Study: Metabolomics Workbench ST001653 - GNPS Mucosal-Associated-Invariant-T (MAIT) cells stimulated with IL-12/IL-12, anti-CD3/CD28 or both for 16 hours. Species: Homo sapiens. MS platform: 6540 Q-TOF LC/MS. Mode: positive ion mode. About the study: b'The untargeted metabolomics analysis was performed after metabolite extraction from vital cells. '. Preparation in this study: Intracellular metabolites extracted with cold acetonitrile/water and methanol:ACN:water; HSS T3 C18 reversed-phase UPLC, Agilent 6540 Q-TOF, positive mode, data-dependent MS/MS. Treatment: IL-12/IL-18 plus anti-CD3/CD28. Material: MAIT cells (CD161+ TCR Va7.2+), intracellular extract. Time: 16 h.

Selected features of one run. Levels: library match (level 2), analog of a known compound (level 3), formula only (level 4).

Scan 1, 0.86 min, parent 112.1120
[(84.081, 999)(C5H10N+ (loss of C2H4))  (112.113, 428)(precursor)  (71.930, 293)  (70.979, 244)  (72.937, 233)  (67.041, 124)  (85.084, 105)  (67.883, 31)]
Assignment: Ion formula C7H14N+; adduct and structure open. Possibly formed in the source. Confidence 1.00.

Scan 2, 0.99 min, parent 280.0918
[(221.019, 999)(C5H11NaO6P+ (loss of C3H9N))  (104.107, 890)(C5H14NO+ choline)  (86.097, 347)(C5H12N+)  (222.021, 70)  (105.111, 66)  (280.093, 47)(precursor)  (221.085, 39)]
Assignment: C8H20NO6P, seen as [M+Na]+. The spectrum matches Glycero-3-phosphocholine, [O-]P(=O)(OCC[N+](C)(C)C)OCC(O)CO (MSI level 2). Regioisomers cannot be ruled out by MS2. Class: Lipids and lipid-like molecules / Glycerophospholipids.

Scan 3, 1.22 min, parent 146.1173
[(60.081, 999)(C3H10N+ (loss of C4H6O2))  (87.043, 899)(C4H7O2+ (loss of C3H9N))  (72.080, 404)(C4H10N+ (loss of C3H6O2))  (84.045, 340)(C4H6NO+ (loss of C3H10O))  (85.048, 274)  (112.112, 243)  (69.033, 203)(C4H5O+ (loss of C3H11NO))  (73.086, 172)  (85.028, 163)  (102.053, 127)  (88.047, 111)  (85.075, 31)]
Assignment: Ion formula C7H16NO2+; adduct and structure open. Confidence 1.00.

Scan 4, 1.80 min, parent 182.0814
[(136.075, 999)(C8H10NO+ (loss of CH2O2))  (123.044, 609)(C7H7O2+ (loss of C2H5NO))  (91.054, 608)(C7H7+ (loss of C2H5NO3))  (95.049, 602)(C6H7O+ (loss of C3H5NO2))  (119.050, 548)  (86.097, 208)  (137.078, 134)  (120.056, 122)  (92.058, 102)  (100.110, 87)  (60.081, 85)  (77.038, 70)(C6H5+)  (94.041, 63)  (97.968, 60)  (103.052, 48)  (124.999, 45)  (94.062, 44)  (121.063, 44)  (109.065, 38)  (137.112, 31)  (95.096, 31)  (96.052, 30)]
Assignment: Formula C9H11NO3, ion [M+H]+. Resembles Tyrosine (NC(Cc1ccc(O)cc1)C(=O)O) but not peak for peak; possibly an isomer. (Carboxylic acids and derivatives)

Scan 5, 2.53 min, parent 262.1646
[(85.029, 999)(C4H5O2+)  (262.166, 165)(precursor)  (60.081, 102)(C3H10N+)  (185.024, 91)  (202.143, 55)(C10H20NO3+ (loss of C2H4O2))  (72.043, 43)  (178.071, 43)(C6H12NO5+ (loss of C6H12))  (87.031, 37)  (85.066, 35)]
Assignment: [M+H]+ of CAR 5:0;O, C12H23NO5 (rule-based lipid annotation).

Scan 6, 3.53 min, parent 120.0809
[(103.054, 999)(C8H7+ (loss of NH3))  (77.039, 548)(C6H5+ (loss of C2H5N))  (120.081, 348)(precursor)  (91.054, 227)(C7H7+ (loss of CH3N))  (93.070, 97)(C7H9+ (loss of HCN))  (81.936, 85)  (104.057, 75)  (78.042, 55)  (103.098, 35)]
Assignment: Ion formula C8H10N+; adduct and structure open. Confidence 1.00.

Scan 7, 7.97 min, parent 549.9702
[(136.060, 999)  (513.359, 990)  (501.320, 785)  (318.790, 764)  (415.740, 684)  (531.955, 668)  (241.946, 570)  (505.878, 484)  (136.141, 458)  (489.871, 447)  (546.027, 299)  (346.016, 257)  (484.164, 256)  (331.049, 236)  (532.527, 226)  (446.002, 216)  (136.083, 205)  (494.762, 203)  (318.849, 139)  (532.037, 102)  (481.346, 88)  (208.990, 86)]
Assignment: Unassigned.

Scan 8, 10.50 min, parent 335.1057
[(335.106, 999)(precursor)  (289.100, 276)(C15H17N2O2S+ (loss of CH2O2))  (128.053, 274)(C6H10NS+)  (176.071, 168)(C10H10NO2+)  (160.042, 164)(C6H10NO2S+)  (91.054, 138)(C7H7+)  (290.104, 80)  (159.092, 77)(C10H11N2+)  (100.039, 58)  (126.037, 43)  (114.037, 39)(C5H8NS+)  (243.094, 38)  (81.045, 34)(C4H5N2+)  (174.058, 33)  (173.051, 32)  (177.073, 23)  (190.056, 21)  (71.991, 20)  (200.037, 18)  (130.047, 17)  (129.057, 17)  (98.023, 16)]
Assignment: Formula C16H18N2O4S, ion [M+H]+. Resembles Penicillin G (CC1(C)SC2C(NC(=O)Cc3ccccc3)C(=O)N2C1C(=O)O) but not peak for peak; possibly an isomer. Class: Carboxylic acids and derivatives.

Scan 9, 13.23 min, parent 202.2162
[(102.091, 999)(C5H12NO+)  (142.158, 652)  (100.112, 361)(C6H14N+)  (72.046, 343)  (79.054, 336)  (62.059, 239)(C2H8NO+)  (168.948, 234)  (60.044, 168)(C2H6NO+)  (130.886, 140)  (84.958, 121)  (83.086, 111)(C6H11+)  (138.960, 99)  (102.116, 97)  (62.081, 80)  (81.070, 76)(C6H9+)  (85.063, 72)  (82.943, 62)  (115.050, 55)  (72.068, 44)  (72.081, 36)]
Assignment: Ion C12H28NO+, likely [M+H]+ of C12H27NO; structure open. Confidence 0.90.

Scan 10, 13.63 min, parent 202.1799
[(142.158, 999)(C9H20N+ (loss of C2H4O2))  (62.060, 760)(C2H8NO+)  (102.091, 524)(C5H12NO+)  (100.112, 438)(C6H14N+)  (171.064, 349)  (85.063, 326)  (202.177, 313)  (103.094, 283)  (86.096, 228)(C5H12N+)  (123.114, 135)  (185.789, 89)  (62.092, 51)  (90.050, 48)]
Assignment: Ion formula C11H24NO2+; adduct and structure open. Confidence 0.99.
Structure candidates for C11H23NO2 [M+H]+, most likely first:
4-Hydroxy-1-(2-hydroxyethyl)-2,2,6,6-tetramethylpiperidine, CC1(C)CC(O)CC(C)(C)N1CCO, p=18%
something else, p=82%

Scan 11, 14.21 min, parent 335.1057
[(160.043, 999)(C6H10NO2S+)  (176.071, 580)(C10H10NO2+)  (114.037, 357)(C5H8NS+)  (177.072, 175)  (91.054, 92)(C7H7+)  (98.022, 78)  (161.044, 69)  (67.013, 60)  (189.067, 48)(C10H9N2O2+)  (335.101, 45)  (92.057, 42)  (162.036, 41)  (65.037, 38)  (81.070, 36)  (128.053, 34)  (160.097, 33)  (317.094, 30)]
Assignment: Tentative: Penicillin G (C16H18N2O4S, [M+H]+), CC1(C)SC2C(NC(=O)Cc3ccccc3)C(=O)N2C1C(=O)O, or a close isomer. (Organic acids and derivatives / Carboxylic acids and derivatives)

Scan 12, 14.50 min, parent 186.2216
[(186.221, 999)(precursor)  (74.097, 600)(C4H12N+)  (130.160, 578)(C8H20N+ (loss of C4H8))  (100.075, 227)  (103.960, 164)  (71.048, 72)  (96.958, 33)  (100.103, 24)]
Assignment: Ion formula C12H28N+; adduct and structure open. Class: Organonitrogen compounds. Confidence 1.00.

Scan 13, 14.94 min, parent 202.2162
[(62.060, 999)(C2H8NO+)  (71.086, 720)(C5H11+)  (102.089, 442)  (142.158, 415)(C9H20N+ (loss of C3H8O))  (93.068, 333)  (117.014, 310)  (84.959, 295)  (135.118, 237)  (100.111, 180)(C6H14N+)  (90.056, 54)  (102.117, 48)  (114.975, 45)  (97.079, 43)  (136.952, 35)  (93.098, 35)]
Assignment: Ion C12H28NO+, likely [M+H]+ of C12H27NO; structure open. Confidence 0.91.

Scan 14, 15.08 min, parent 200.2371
[(200.237, 999)(precursor)  (60.081, 723)(C3H10N+)  (85.101, 85)(C6H13+)  (62.061, 52)  (142.158, 41)  (96.961, 39)  (102.090, 30)  (71.085, 27)]
Assignment: Ion C13H30N+, likely [M]+ of C13H30N; structure open. Class: Organonitrogen compounds. Confidence 0.97.
Structure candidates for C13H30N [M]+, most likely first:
decyltrimethylammonium ion, CCCCCCCCCC[N+](C)(C)C, p=46%
something else, p=54%

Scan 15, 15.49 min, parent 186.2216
[(130.159, 999)(C8H20N+ (loss of C4H8))  (186.221, 915)(precursor)  (74.096, 701)(C4H12N+)  (96.959, 438)  (124.965, 389)  (68.982, 331)  (100.959, 330)  (86.096, 330)(C5H12N+)  (101.931, 235)  (112.075, 190)  (86.121, 38)  (125.008, 33)  (101.001, 33)]
Assignment: Ion formula C12H28N+; adduct and structure open. Class: Organonitrogen compounds. Confidence 1.00.

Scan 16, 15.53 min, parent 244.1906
[(97.101, 999)(C7H13+)  (81.070, 760)(C6H9+)  (180.176, 710)  (107.085, 679)(C8H11+)  (67.055, 595)(C5H7+)  (181.157, 532)  (83.086, 499)(C6H11+)  (208.169, 338)(C13H22NO+ (loss of 2 H2O))  (181.173, 331)  (86.060, 293)  (84.089, 256)  (147.117, 230)(C11H15+ (loss of C2H11NO3))  (138.126, 224)  (107.969, 223)  (62.060, 221)  (95.085, 215)(C7H11+)  (69.070, 181)(C5H9+)  (93.070, 180)(C7H9+)  (139.112, 170)(C9H15O+)  (157.100, 158)  (91.053, 155)  (184.168, 141)]
Assignment: Ion formula C13H26NO3+; adduct and structure open. Confidence 0.99.

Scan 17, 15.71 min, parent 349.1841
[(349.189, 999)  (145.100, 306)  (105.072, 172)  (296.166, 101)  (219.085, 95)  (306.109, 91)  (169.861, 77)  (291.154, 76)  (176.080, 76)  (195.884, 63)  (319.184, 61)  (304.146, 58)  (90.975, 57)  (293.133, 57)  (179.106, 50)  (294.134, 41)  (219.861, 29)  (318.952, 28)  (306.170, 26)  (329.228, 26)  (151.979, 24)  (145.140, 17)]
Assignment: Unassigned.

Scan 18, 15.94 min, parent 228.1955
[(95.085, 999)(C7H11+)  (69.070, 413)(C5H9+)  (67.054, 386)(C5H7+)  (109.101, 317)(C8H13+)  (81.070, 311)(C6H9+)  (91.052, 239)  (96.088, 222)  (83.085, 210)(C6H11+)  (93.070, 199)(C7H9+)  (171.115, 179)  (91.981, 176)  (83.012, 172)(C4H3O2+)  (149.132, 123)(C11H17+ (loss of C2H9NO2))  (97.100, 107)  (80.947, 69)  (154.084, 68)  (98.955, 60)  (133.101, 55)(C10H13+ (loss of C3H13NO2))  (82.072, 51)  (68.995, 50)  (155.028, 46)  (95.127, 38)]
Assignment: Ion formula C13H26NO2+; adduct and structure open. Confidence 1.00.

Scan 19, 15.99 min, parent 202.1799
[(62.060, 999)(C2H8NO+)  (142.160, 451)(C9H20N+ (loss of C2H4O2))  (122.967, 185)  (100.958, 167)  (128.945, 166)  (86.065, 146)  (109.041, 141)  (109.075, 140)  (202.177, 117)  (147.113, 108)  (62.094, 71)  (102.089, 69)]
Assignment: Ion formula C11H24NO2+; adduct and structure open. Confidence 0.97.
Structure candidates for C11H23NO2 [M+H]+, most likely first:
4-Hydroxy-1-(2-hydroxyethyl)-2,2,6,6-tetramethylpiperidine, CC1(C)CC(O)CC(C)(C)N1CCO, p=18%
N-(2-hydroxyethyl)nonanamide, CCCCCCCCC(=O)NCCO, p=8%
N-(2-hydroxyethyl)-7-methyloctanamide, CC(C)CCCCCC(=O)NCCO, p=6%
something else, p=68%

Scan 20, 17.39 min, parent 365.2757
[(307.272, 999)(C17H36N2NaO+ (loss of C2H2O2))  (126.052, 964)(C4H9NNaO2+)  (262.214, 729)(C15H29NNaO+)  (240.233, 585)(C15H30NO+)  (365.277, 539)(precursor)  (308.277, 182)  (241.234, 109)  (263.217, 100)  (127.054, 40)  (71.084, 35)  (79.053, 31)]
Assignment: Lauramidopropyl betaine, CCCCCCCCCCCC(=O)NCCC[N+](C)(C)CC(=O)[O-] or a close isomer (C19H38N2O3, [M+Na]+). Class: Carboxylic acids and derivatives. Confidence 0.92.
Structure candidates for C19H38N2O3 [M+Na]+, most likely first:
Lauramidopropyl betaine, CCCCCCCCCCCC(=O)NCCC[N+](C)(C)CC(=O)[O-], p=92%
something else, p=8%

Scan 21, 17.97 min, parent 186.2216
[(186.221, 999)(precursor)  (74.097, 624)(C4H12N+)  (130.159, 449)(C8H20N+ (loss of C4H8))  (86.941, 300)  (100.956, 183)  (72.082, 166)(C4H10N+)  (101.964, 130)  (60.936, 107)  (160.098, 91)  (74.972, 40)  (147.954, 20)  (105.884, 19)]
Assignment: Ion formula C12H28N+; adduct and structure open. Class: Organonitrogen compounds. Confidence 1.00.

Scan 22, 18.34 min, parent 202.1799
[(85.065, 999)(C5H9O+)  (83.087, 417)  (102.091, 397)(C5H12NO+)  (67.054, 308)(C5H7+)  (84.079, 275)  (202.182, 257)(precursor)  (142.156, 215)  (62.058, 205)  (123.952, 130)  (73.064, 128)(C4H9O+)  (131.009, 64)  (84.103, 51)  (94.962, 43)]
Assignment: Ion C11H24NO2+, likely [M+H]+ of C11H23NO2; structure open. Confidence 0.96.
Structure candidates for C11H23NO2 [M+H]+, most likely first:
4-Hydroxy-1-(2-hydroxyethyl)-2,2,6,6-tetramethylpiperidine, CC1(C)CC(O)CC(C)(C)N1CCO, p=41%
something else, p=59%

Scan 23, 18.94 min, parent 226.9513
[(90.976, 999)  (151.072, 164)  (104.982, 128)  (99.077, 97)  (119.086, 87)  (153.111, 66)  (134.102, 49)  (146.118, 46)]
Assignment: Unknown.

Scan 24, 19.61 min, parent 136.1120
[(136.112, 999)(precursor)  (121.088, 929)(C8H11N+•)  (120.080, 277)(C8H10N+ (loss of CH4))  (67.054, 222)(C5H7+ (loss of C4H7N))  (122.084, 212)  (107.073, 170)(C7H9N+•)  (79.056, 163)  (121.039, 144)  (123.085, 136)  (111.054, 113)  (119.082, 80)  (79.070, 49)  (121.138, 44)  (123.019, 37)]
Assignment: Ion formula C9H14N+; adduct and structure open. Confidence 1.00.

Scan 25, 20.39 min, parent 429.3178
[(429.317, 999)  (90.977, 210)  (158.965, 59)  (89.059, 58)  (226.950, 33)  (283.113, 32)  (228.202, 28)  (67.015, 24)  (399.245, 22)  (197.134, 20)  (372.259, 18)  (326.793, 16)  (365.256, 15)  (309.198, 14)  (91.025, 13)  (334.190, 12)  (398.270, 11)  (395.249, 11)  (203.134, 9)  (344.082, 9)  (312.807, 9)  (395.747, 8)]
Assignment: No confident match or formula.
